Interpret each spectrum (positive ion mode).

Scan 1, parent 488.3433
* 89.0599 ... 999 = C4H9O2+
* 133.0861 ... 598 = C6H13O3+
* 117.0548 ... 340 = C5H9O3+
* 117.0911 ... 244 = C6H13O2+
* 103.0755 ... 225 = C5H11O2+
* 147.1017 ... 184 = C7H15O3+
* 239.1492 ... 148 = C10H23O6+
* 87.0442 ... 123 = C4H7O2+
* 177.1128 ... 105 = C8H17O4+
* 99.0806 ... 104 = C6H11O+
* 175.1335 ... 88 = C9H19O3+
* 101.0599 ... 88 = C5H9O2+
* 191.1280 ... 87 = C9H19O4+
* 99.0442 ... 80 = C5H7O2+
* 297.1910 ... 61 = C13H29O7+
* 471.3281 ... 50
* 81.0701 ... 49 = C6H9+
* 161.1177 ... 46 = C8H17O3+
* 103.0392 ... 45 = C4H7O3+
* 187.1332 ... 43 = C10H19O3+
* 205.1436 ... 41 = C10H21O4+
* 161.0812 ... 41 = C7H13O4+
Annotation: Ion C22H50NO10+, likely [M+NH4]+ of C22H46O10; structure open. Estimated probability 0.95. Retention time: 343 s.
Candidates for C22H46O10 [M+NH4]+, with the chance of each: 0.16 CC(CO)OCC(C)OCC(C)OCC(C)OCCOCCOCCOCCOCCO (in silico) | 0.03 CC(O)COC(C)COC(C)COC(C)COCCOCCOCCOCCOCCO (in silico) | 0.81 not listed

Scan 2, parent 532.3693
* 89.0598 ... 999 = C4H9O2+
* 133.0860 ... 551 = C6H13O3+
* 103.0754 ... 265 = C5H11O2+
* 147.1017 ... 254 = C7H15O3+
* 87.0442 ... 128 = C4H7O2+
* 117.0547 ... 122 = C5H9O3+
* 101.0598 ... 112 = C5H9O2+
* 191.1279 ... 112 = C9H19O4+
* 177.1124 ... 80 = C8H17O4+
* 131.0704 ... 49 = C6H11O3+
* 205.1434 ... 42 = C10H21O4+
* 161.1172 ... 41 = C8H17O3+
* 515.3440 ... 36
* 249.1699 ... 29
* 117.0910 ... 28
* 235.1541 ... 24
* 145.0860 ... 23
* 129.0912 ... 22
* 85.0650 ... 19
* 107.0703 ... 17
* 127.0754 ... 17
* 81.0702 ... 16
Annotation: Ion C24H54NO11+, likely [M+NH4]+ of C24H50O11; structure open. Estimated probability 0.97. Retention time: 345 s.
Candidates for C24H50O11 [M+NH4]+, with the chance of each: 0.11 COCCOCCOCCOCCOCCOCCOCCOCCOCCOCCOC(C)C | 0.89 not listed

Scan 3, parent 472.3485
* 117.0911 ... 999 = C6H13O2+
* 89.0599 ... 877 = C4H9O2+
* 175.1331 ... 414 = C9H19O3+
* 147.1017 ... 287 = C7H15O3+
* 101.0599 ... 211 = C5H9O2+
* 103.0755 ... 201 = C5H11O2+
* 99.0442 ... 183 = C5H7O2+
* 133.0861 ... 167 = C6H13O3+
* 233.1750 ... 145 = C12H25O4+
* 117.0548 ... 126 = C5H9O3+
* 87.0443 ... 124 = C4H7O2+
* 115.0754 ... 114 = C6H11O2+
* 455.3219 ... 111 = C22H47O9+
* 205.1436 ... 102 = C10H21O4+
* 109.0649 ... 84 = C7H9O+
* 107.0857 ... 71 = C8H11+
* 95.0493 ... 67 = C6H7O+
* 99.0805 ... 65 = C6H11O+
* 85.0650 ... 64 = C5H9O+
* 223.1540 ... 64 = C10H23O5+
* 123.0805 ... 63 = C8H11O+
* 165.0914 ... 55 = C10H13O2+
Annotation: Ion C22H50NO9+, likely [M+NH4]+ of C22H46O9; structure open. Estimated probability 0.95. Retention time: 399 s.
Candidates for C22H46O9 [M+NH4]+, with the chance of each: 0.09 OCCCOCCCOCCCOCCCOCCCOCCCOCCOCCO (in silico) | 0.03 CC(CO)OCC(C)OCC(C)OCC(C)OCC(C)OCC(C)OCCOCCO (in silico) | 0.88 not listed

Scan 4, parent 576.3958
* 89.0598 ... 999 = C4H9O2+
* 133.0860 ... 555 = C6H13O3+
* 147.1017 ... 216 = C7H15O3+
* 103.0754 ... 202 = C5H11O2+
* 87.0442 ... 128 = C4H7O2+
* 117.0546 ... 98 = C5H9O3+
* 177.1123 ... 97 = C8H17O4+
* 191.1280 ... 93 = C9H19O4+
* 101.0598 ... 90 = C5H9O2+
* 131.0704 ... 40
* 205.1433 ... 32
* 161.1174 ... 29
* 117.0909 ... 22
* 235.1540 ... 22
* 129.0909 ... 22
* 145.0861 ... 21
* 559.3711 ... 19
* 85.0649 ... 19
* 131.1070 ... 15
* 107.0702 ... 14
* 175.0967 ... 14
* 249.1704 ... 14
Annotation: Ion C26H58NO12+, likely [M+NH4]+ of C26H54O12; structure open. Estimated probability 0.97. Retention time: 353 s.
Candidates for C26H54O12 [M+NH4]+, with the chance of each: 0.16 COCCOCCOCCOCCOCCOCCOCCOCCOCCOCCOCCOC(C)C | 0.08 CCCCOCCOCCOCCOCCOCCOCCOCCOCCOCCOCCOCCO | 0.76 not listed

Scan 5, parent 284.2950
* 127.1118 ... 999 = C8H15O+
* 284.2946 ... 381 = precursor
* 158.1905 ... 139 = C10H24N+
* 85.0649 ... 66 = C5H9O+
* 267.1616 ... 14
* 205.1256 ... 12
* 109.1012 ... 12
Annotation: Composition C18H38NO+; not identified further. Estimated probability 0.99. Retention time: 510 s.

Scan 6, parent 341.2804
* 341.2805 ... 999 = precursor
* 141.1388 ... 136 = C8H17N2+
* 279.2324 ... 134 = C18H31O2+
* 139.1119 ... 65 = C9H15O+
* 121.1013 ... 62 = C9H13+
* 149.0964 ... 55 = C10H13O+
* 323.2702 ... 54 = C19H35N2O2+
* 95.0856 ... 52 = C7H11+
* 81.0701 ... 50 = C6H9+
* 203.1277 ... 43
* 107.0857 ... 38 = C8H11+
* 114.1279 ... 37 = C7H16N+
* 109.1014 ... 33 = C8H13+
* 93.0700 ... 31 = C7H9+
* 131.0857 ... 29 = C10H11+
* 85.0650 ... 22 = C5H9O+
* 97.0651 ... 21 = C6H9O+
* 109.0650 ... 21 = C7H9O+
* 167.1068 ... 21 = C10H15O2+
* 261.2224 ... 19 = C18H29O+
* 119.0857 ... 19 = C9H11+
* 168.1385 ... 19 = C10H18NO+
Annotation: Formula C19H36N2O3 ([M+H]+), rings plus double bonds: 3. No structure assigned. Retention time: 469 s.

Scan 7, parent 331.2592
* 156.1385 ... 999 = C9H18NO+
* 130.1592 ... 747 = C8H20N+
* 200.1647 ... 213 = C11H22NO2+
* 313.2486 ... 157 = C17H33N2O3+
* 100.0758 ... 106 = C5H10NO+
* 184.0969 ... 70
* 331.2640 ... 68
* 95.0856 ... 66 = C7H11+
* 295.2277 ... 64
* 277.2166 ... 58
* 96.0808 ... 52 = C6H10N+
* 133.1013 ... 47 = C10H13+
* 313.1851 ... 43
* 93.0700 ... 43 = C7H9+
* 107.0858 ... 42 = C8H11+
* 121.1012 ... 38
* 202.1076 ... 38
* 81.0701 ... 36
* 109.0652 ... 35
* 151.1118 ... 33
* 114.0915 ... 33
* 157.1013 ... 32
Annotation: Ion C17H35N2O4+, likely [M+H]+ of C17H34N2O4; structure open. Estimated probability 0.72. Retention time: 528 s.

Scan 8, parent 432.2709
* 313.2126 ... 999 = C16H29N2O4+
* 331.2234 ... 716 = C16H31N2O5+
* 101.0711 ... 532 = C4H9N2O+
* 201.0872 ... 508 = C8H13N2O4+
* 214.1804 ... 479 = C12H24NO2+
* 117.0659 ... 406 = C4H9N2O2+
* 157.0975 ... 372 = C7H13N2O2+
* 196.1697 ... 350 = C12H22NO+
* 100.0394 ... 349 = C4H6NO2+
* 414.2618 ... 245
* 137.1326 ... 216 = C10H17+
* 161.1328 ... 204 = C12H17+
* 95.0856 ... 204 = C7H11+
* 135.0762 ... 192 = C4H11N2O3+
* 432.2754 ... 189 = precursor
* 295.2018 ... 180 = C16H27N2O3+
* 81.0702 ... 170 = C6H9+
* 396.2505 ... 164 = C20H34N3O5+
* 159.0766 ... 150 = C6H11N2O3+
* 179.1431 ... 149 = C12H19O+
* 156.0657 ... 138 = C7H10NO3+
* 119.0859 ... 135 = C9H11+
Annotation: Composition C20H38N3O7+; not identified further. Estimated probability 0.91. Retention time: 383 s.

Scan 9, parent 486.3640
* 99.0442 ... 999 = C5H7O2+
* 103.0755 ... 992 = C5H11O2+
* 117.0911 ... 981 = C6H13O2+
* 89.0599 ... 624 = C4H9O2+
* 133.0861 ... 374 = C6H13O3+
* 161.1175 ... 360 = C8H17O3+
* 175.1332 ... 359 = C9H19O3+
* 101.0599 ... 258 = C5H9O2+
* 115.0756 ... 214 = C6H11O2+
* 102.0552 ... 165
* 87.0443 ... 157 = C4H7O2+
* 183.1018 ... 141 = C10H15O3+
* 99.0806 ... 140 = C6H11O+
* 233.1744 ... 136 = C12H25O4+
* 81.0702 ... 135 = C6H9+
* 109.0648 ... 131 = C7H9O+
* 117.0549 ... 127 = C5H9O3+
* 121.0760 ... 125
* 97.0649 ... 119 = C6H9O+
* 215.1286 ... 119 = C11H19O4+
* 95.0856 ... 117 = C7H11+
* 107.0857 ... 111 = C8H11+
Annotation: Ion C23H52NO9+, likely [M+NH4]+ of C23H48O9; structure open. Estimated probability 0.95. Retention time: 438 s.
Candidates for C23H48O9 [M+NH4]+, with the chance of each: 0.06 CC(O)COC(C)COC(C)COC(C)COC(C)COC(C)COC(C)COCCO (in silico) | 0.05 CC(CO)OCC(C)OCC(C)OCC(C)OCC(C)OCC(C)OCC(C)OCCO (in silico) | 0.89 not listed

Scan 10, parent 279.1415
* 279.1406 ... 999 = precursor
* 243.1199 ... 394 = C16H19S+
* 219.0840 ... 316 = C13H15OS+
* 204.0969 ... 310 = C13H16S+•
* 161.0421 ... 290 = C10H9S+
* 185.1326 ... 285 = C14H17+
* 203.0887 ... 239 = C13H15S+
* 189.0734 ... 212 = C12H13S+
* 201.0734 ... 181 = C13H13S+
* 165.0735 ... 169 = C10H13S+
* 207.0840 ... 166 = C12H15OS+
* 228.0970 ... 165 = C15H16S+•
* 175.1119 ... 134 = C12H15O+
* 175.0578 ... 116 = C11H11S+
* 215.0891 ... 112 = C14H15S+
* 203.1069 ... 109 = C13H15O2+
* 177.0734 ... 106 = C11H13S+
* 221.1174 ... 89
* 261.1299 ... 84
* 228.1509 ... 79 = C16H20O+•
* 214.0812 ... 76 = C14H14S+•
* 233.0992 ... 76 = C14H17OS+
Annotation: Tentative composition C16H23O2S+. Estimated probability 0.89. Retention time: 423 s.

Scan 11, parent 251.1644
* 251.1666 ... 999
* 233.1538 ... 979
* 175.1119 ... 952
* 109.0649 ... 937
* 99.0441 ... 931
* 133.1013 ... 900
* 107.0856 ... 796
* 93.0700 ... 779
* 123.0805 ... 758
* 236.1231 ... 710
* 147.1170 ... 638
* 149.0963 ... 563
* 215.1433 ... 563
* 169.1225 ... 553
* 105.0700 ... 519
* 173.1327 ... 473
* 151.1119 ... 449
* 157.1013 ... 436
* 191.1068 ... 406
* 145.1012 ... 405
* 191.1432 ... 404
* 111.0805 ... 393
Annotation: No confident match or formula. Retention time: 394 s.

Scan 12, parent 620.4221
* 89.0599 ... 999 = C4H9O2+
* 133.0861 ... 642 = C6H13O3+
* 177.1123 ... 150 = C8H17O4+
* 103.0755 ... 130 = C5H11O2+
* 147.1018 ... 129 = C7H15O3+
* 87.0442 ... 122 = C4H7O2+
* 117.0911 ... 109 = C6H13O2+
* 101.0598 ... 77 = C5H9O2+
* 117.0547 ... 64 = C5H9O3+
* 131.0705 ... 55 = C6H11O3+
* 191.1277 ... 51 = C9H19O4+
* 175.1330 ... 43 = C9H19O3+
* 371.2288 ... 41 = C16H35O9+
* 99.0805 ... 23
* 221.1384 ... 23
* 205.1436 ... 21
* 129.0908 ... 20
* 161.1177 ... 19
* 85.0649 ... 19
* 175.0973 ... 18
* 283.1753 ... 17
* 235.1536 ... 16
Annotation: Ion C28H62NO13+, likely [M+NH4]+ of C28H58O13; structure open. Estimated probability 0.96. Retention time: 364 s.

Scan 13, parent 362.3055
* 362.3045 ... 999 = precursor
* 91.0543 ... 334 = C7H7+
* 256.2637 ... 155 = C16H34NO+
* 85.0650 ... 114 = C5H9O+
* 155.1069 ... 53 = C9H15O2+
* 109.0650 ... 43 = C7H9O+
* 99.0442 ... 40 = C5H7O2+
* 95.0856 ... 36 = C7H11+
* 107.0856 ... 35 = C8H11+
* 109.1013 ... 32 = C8H13+
* 97.0650 ... 30 = C6H9O+
* 163.1119 ... 27 = C11H15O+
* 93.0699 ... 26 = C7H9+
* 270.2431 ... 26 = C16H32NO2+
* 254.2482 ... 25 = C16H32NO+
* 183.1019 ... 23
* 81.0701 ... 23 = C6H9+
* 183.1377 ... 22 = C11H19O2+
* 139.1119 ... 21 = C9H15O+
* 119.0859 ... 20 = C9H11+
* 153.0911 ... 20 = C9H13O2+
* 199.1692 ... 20 = C12H23O2+
Annotation: Tentative composition C23H40NO2+. Estimated probability 0.86. Retention time: 513 s.

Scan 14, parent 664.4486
* 89.0598 ... 999 = C4H9O2+
* 133.0860 ... 672 = C6H13O3+
* 177.1123 ... 149 = C8H17O4+
* 87.0442 ... 148 = C4H7O2+
* 117.0911 ... 113 = C6H13O2+
* 103.0754 ... 107 = C5H11O2+
* 147.1017 ... 94 = C7H15O3+
* 101.0599 ... 78 = C5H9O2+
* 117.0548 ... 48 = C5H9O3+
* 191.1278 ... 47 = C9H19O4+
* 131.0703 ... 41 = C6H11O3+
* 175.1331 ... 34
* 415.2531 ... 32
* 115.0756 ... 23
* 221.1386 ... 23
* 239.1495 ... 22
* 175.0970 ... 21
* 107.0705 ... 21
* 129.0913 ... 20
* 205.1440 ... 20
* 86.0965 ... 20
* 85.0650 ... 19
Annotation: Ion C30H66NO14+, likely [M+NH4]+ of C30H62O14; structure open. Class: Organooxygen compounds. Estimated probability 0.95. Retention time: 372 s.

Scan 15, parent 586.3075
* 127.0391 ... 999 = C6H7O3+
* 109.0285 ... 584 = C6H5O2+
* 109.1013 ... 495 = C8H13+
* 241.1437 ... 354 = C13H21O4+
* 169.0497 ... 280 = C8H9O4+
* 173.1175 ... 266 = C9H17O3+
* 229.0710 ... 229 = C10H13O6+
* 487.2180 ... 209 = C23H35O11+
* 155.1068 ... 200 = C9H15O2+
* 81.0337 ... 198 = C5H5O+
* 187.0604 ... 179 = C8H11O5+
* 87.0442 ... 143 = C4H7O2+
* 115.0391 ... 141 = C5H7O3+
* 99.0442 ... 126 = C5H7O2+
* 341.1597 ... 109
* 103.0391 ... 101 = C4H7O3+
* 427.1972 ... 89
* 247.0813 ... 83 = C10H15O7+
* 97.0285 ... 77 = C5H5O2+
* 137.0961 ... 75 = C9H13O+
* 259.1545 ... 74 = C13H23O5+
* 119.0857 ... 73 = C9H11+
Annotation: Ion C25H48NO14+, likely [M+NH4]+ of C25H44O14; structure open. Estimated probability 0.98. Retention time: 415 s.

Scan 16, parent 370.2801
* 103.0754 ... 999 = C5H11O2+
* 117.0911 ... 878 = C6H13O2+
* 335.1491 ... 409
* 353.2539 ... 343 = C17H37O7+
* 161.1175 ... 306 = C8H17O3+
* 175.1330 ... 261 = C9H19O3+
* 353.1596 ... 247
* 317.1383 ... 235
* 317.1752 ... 202
* 289.1438 ... 201
* 102.0550 ... 180
* 335.1862 ... 170
* 189.1275 ... 167 = C13H17O+
* 307.1544 ... 152
* 101.0598 ... 134 = C5H9O2+
* 149.0963 ... 129 = C10H13O+
* 310.2309 ... 120
* 147.1168 ... 120 = C11H15+
* 99.0442 ... 116 = C5H7O2+
* 115.0755 ... 116 = C6H11O2+
* 107.0855 ... 113 = C8H11+
* 271.1333 ... 110
Annotation: Ion C17H40NO7+, likely [M+NH4]+ of C17H36O7; structure open. Estimated probability 0.93. Retention time: 348 s.

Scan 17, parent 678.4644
* 89.0598 ... 999 = C4H9O2+
* 133.0860 ... 611 = C6H13O3+
* 87.0442 ... 347 = C4H7O2+
* 103.0754 ... 213 = C5H11O2+
* 147.1017 ... 192 = C7H15O3+
* 117.0547 ... 187 = C5H9O3+
* 131.0704 ... 122 = C6H11O3+
* 101.0598 ... 116 = C5H9O2+
* 177.1124 ... 97 = C8H17O4+
* 99.0442 ... 92 = C5H7O2+
* 99.0806 ... 81 = C6H11O+
* 191.1279 ... 76 = C9H19O4+
* 103.0391 ... 61 = C4H7O3+
* 143.1066 ... 40
* 81.0702 ... 37
* 205.1435 ... 31
* 85.0651 ... 30
* 175.0963 ... 30
* 129.0914 ... 29
* 117.0909 ... 28
* 161.1176 ... 27
* 145.0856 ... 25
Annotation: Ion C31H68NO14+, likely [M+NH4]+ of C31H64O14; structure open. Estimated probability 0.91. Retention time: 390 s.

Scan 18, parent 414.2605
* 189.0872 ... 999 = C7H13N2O4+
* 198.1855 ... 674 = C12H24NO+
* 226.1805 ... 500 = C13H24NO2+
* 233.1540 ... 100 = C15H21O2+
* 99.0442 ... 94 = C5H7O2+
* 175.1120 ... 89 = C12H15O+
* 157.1014 ... 88 = C12H13+
* 107.0855 ... 84 = C8H11+
* 105.0700 ... 81 = C8H9+
* 171.0769 ... 79 = C7H11N2O3+
* 215.1435 ... 69 = C15H19O+
* 109.0650 ... 64 = C7H9O+
* 109.1013 ... 64 = C8H13+
* 153.0912 ... 63 = C9H13O2+
* 133.1014 ... 62 = C10H13+
* 197.1330 ... 62 = C15H17+
* 83.0493 ... 61 = C5H7O+
* 149.0963 ... 61 = C10H13O+
* 173.1326 ... 60 = C13H17+
* 161.0964 ... 59 = C11H13O+
* 121.1013 ... 55 = C9H13+
* 93.0699 ... 55 = C7H9+
Annotation: Tentative composition C20H36N3O6+. Estimated probability 0.81. Retention time: 467 s.

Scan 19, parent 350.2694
* 221.1174 ... 999 = C13H17O3+
* 350.2695 ... 469 = precursor
* 130.1591 ... 441 = C8H20N+
* 175.1119 ... 81 = C12H15O+
* 205.0861 ... 34
* 315.1960 ... 25
* 128.1435 ... 23
* 135.0805 ... 14
* 301.1460 ... 13
* 333.1703 ... 12
* 315.1598 ... 10
Annotation: Composition C21H36NO3+; not identified further. Estimated probability 0.99. Retention time: 444 s.

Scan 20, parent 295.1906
* 149.0963 ... 999 = C10H13O+
* 107.0856 ... 831 = C8H11+
* 109.0649 ... 798 = C7H9O+
* 167.1068 ... 717
* 149.1327 ... 708 = C11H17+
* 219.1382 ... 592 = C14H19O2+
* 131.0856 ... 554 = C10H11+
* 125.0962 ... 507 = C8H13O+
* 121.1012 ... 488 = C9H13+
* 159.1170 ... 460 = C12H15+
* 133.1012 ... 433 = C10H13+
* 259.1695 ... 431 = C17H23O2+
* 123.0805 ... 430 = C8H11O+
* 119.0856 ... 429 = C9H11+
* 277.1801 ... 409 = C17H25O3+
* 95.0856 ... 401 = C7H11+
* 173.1326 ... 380 = C13H17+
* 99.0441 ... 376
* 93.0700 ... 363 = C7H9+
* 201.1274 ... 356 = C14H17O+
* 191.1432 ... 338 = C13H19O+
* 295.1922 ... 334 = precursor
Annotation: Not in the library, but it fragments like Burrodin (C=C1C(=O)OC2CC(C)C3C(O)CC(=O)C3(C)CC12) offset by +30.0470 = +C2H6. (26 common, 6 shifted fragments) Ion C17H27O4+, neutral C17H26O4. The formula is firmer than the structure. Retention time: 389 s.

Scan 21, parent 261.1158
* 121.1012 ... 999 = C9H13+
* 161.1326 ... 879 = C12H17+
* 109.1013 ... 551 = C8H13+
* 105.0700 ... 470 = C8H9+
* 119.0856 ... 221 = C9H11+
* 113.0598 ... 180 = C6H9O2+
* 261.1155 ... 173 = precursor
* 93.0700 ... 164 = C7H9+
* 81.0701 ... 156 = C6H9+
* 179.1432 ... 74 = C12H19O+
* 133.1013 ... 72 = C10H13+
* 79.0544 ... 57 = C6H7+
* 95.0856 ... 56 = C7H11+
* 201.1273 ... 49
* 107.0856 ... 47 = C8H11+
* 243.1375 ... 46
* 127.1118 ... 43 = C8H15O+
* 135.1168 ... 43 = C10H15+
* 123.0803 ... 42 = C8H11O+
* 159.1172 ... 37
* 216.1021 ... 37
* 243.1013 ... 36
Annotation: Composition C12H21O4S+; not identified further. Estimated probability 0.97. Retention time: 330 s.

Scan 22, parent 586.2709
* 84.0446 ... 999 = C4H6NO+
* 144.0657 ... 991 = C6H10NO3+
* 254.1754 ... 819 = C14H24NO3+
* 126.0551 ... 720 = C6H8NO2+
* 332.2071 ... 675 = C16H30NO6+
* 266.1754 ... 602 = C15H24NO3+
* 236.1648 ... 593 = C14H22NO2+
* 296.1860 ... 562 = C16H26NO4+
* 314.1966 ... 471 = C16H28NO5+
* 568.2610 ... 245 = C24H42NO14+
* 96.0445 ... 169 = C5H6NO+
* 97.0285 ... 121 = C5H5O2+
* 201.0395 ... 118 = C8H9O6+
* 110.0237 ... 88 = C5H4NO2+
* 129.0183 ... 82 = C5H5O4+
* 278.1757 ... 77 = C16H24NO3+
* 135.1170 ... 76 = C10H15+
* 153.1275 ... 70 = C10H17O+
* 109.0285 ... 61 = C6H5O2+
* 127.0389 ... 61 = C6H7O3+
* 248.1651 ... 60 = C15H22NO2+
* 98.0601 ... 59 = C5H8NO+
Annotation: Composition C24H44NO15+; not identified further. Class: Organooxygen compounds. Estimated probability 0.97. Retention time: 347 s.

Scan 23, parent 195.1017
* 95.0492 ... 999 = C6H7O+
* 153.0912 ... 402 = C9H13O2+
* 111.0805 ... 326 = C7H11O+
* 135.0805 ... 190 = C9H11O+
* 195.1018 ... 174 = precursor
* 137.0598 ... 172 = C8H9O2+
* 93.0700 ... 160 = C7H9+
* 109.0649 ... 137 = C7H9O+
* 177.0908 ... 123 = C11H13O2+
* 149.0963 ... 102 = C10H13O+
* 107.0856 ... 95 = C8H11+
* 121.1013 ... 52 = C9H13+
* 135.1168 ... 47
* 131.0857 ... 46
* 159.1171 ... 44
* 137.0962 ... 43 = C9H13O+
* 95.0856 ... 42 = C7H11+
* 119.0856 ... 41 = C9H11+
* 177.1271 ... 36
* 91.0543 ... 36 = C7H7+
* 89.0598 ... 32
* 138.0664 ... 30
Annotation: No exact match. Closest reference: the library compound, C=CCc1cc(OC)c(O)cc1C ([M+H]+ 179.1067), shifted by +15.9949 (+O). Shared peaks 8, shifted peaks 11. So [M+H]+ of C11H14O3. Most simply an extra oxygen (hydroxylated or oxidized form), position undetermined. Treat the relationship as a lead only. Retention time: 314 s.

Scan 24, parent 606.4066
* 89.0598 ... 999 = C4H9O2+
* 133.0860 ... 786 = C6H13O3+
* 103.0390 ... 222 = C4H7O3+
* 87.0442 ... 162 = C4H7O2+
* 177.1123 ... 157 = C8H17O4+
* 99.0805 ... 105 = C6H11O+
* 103.0754 ... 70 = C5H11O2+
* 147.1017 ... 67 = C7H15O3+
* 143.1068 ... 61 = C8H15O2+
* 131.0704 ... 51 = C6H11O3+
* 81.0700 ... 40 = C6H9+
* 187.1329 ... 38
* 101.0598 ... 35
* 231.1591 ... 34
* 191.1280 ... 30
* 589.3410 ... 28
* 147.0652 ... 26
* 107.0704 ... 23
* 221.1387 ... 21
* 195.1231 ... 21
* 117.0910 ... 20
* 175.0968 ... 20
Annotation: Ion C27H60NO13+, likely [M+NH4]+ of C27H56O13; structure open. Estimated probability 0.97. Retention time: 339 s.

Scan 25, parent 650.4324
* 89.0598 ... 999 = C4H9O2+
* 133.0860 ... 734 = C6H13O3+
* 103.0391 ... 194 = C4H7O3+
* 87.0442 ... 193 = C4H7O2+
* 177.1123 ... 178 = C8H17O4+
* 99.0806 ... 74 = C6H11O+
* 103.0755 ... 52 = C5H11O2+
* 131.0704 ... 51 = C6H11O3+
* 143.1068 ... 44 = C8H15O2+
* 147.1016 ... 43 = C7H15O3+
* 81.0701 ... 38
* 101.0597 ... 34
* 231.1590 ... 29
* 147.0651 ... 26
* 175.0970 ... 24
* 221.1385 ... 22
* 195.1228 ... 21
* 283.1763 ... 19
* 191.1278 ... 19
* 187.1331 ... 18
* 85.0652 ... 18
* 633.3690 ... 17
Annotation: Ion C29H64NO14+, likely [M+NH4]+ of C29H60O14; structure open. Estimated probability 0.90. Retention time: 348 s.

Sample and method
Source given for the study: environmental samples
Instrument: Q Exactive
Study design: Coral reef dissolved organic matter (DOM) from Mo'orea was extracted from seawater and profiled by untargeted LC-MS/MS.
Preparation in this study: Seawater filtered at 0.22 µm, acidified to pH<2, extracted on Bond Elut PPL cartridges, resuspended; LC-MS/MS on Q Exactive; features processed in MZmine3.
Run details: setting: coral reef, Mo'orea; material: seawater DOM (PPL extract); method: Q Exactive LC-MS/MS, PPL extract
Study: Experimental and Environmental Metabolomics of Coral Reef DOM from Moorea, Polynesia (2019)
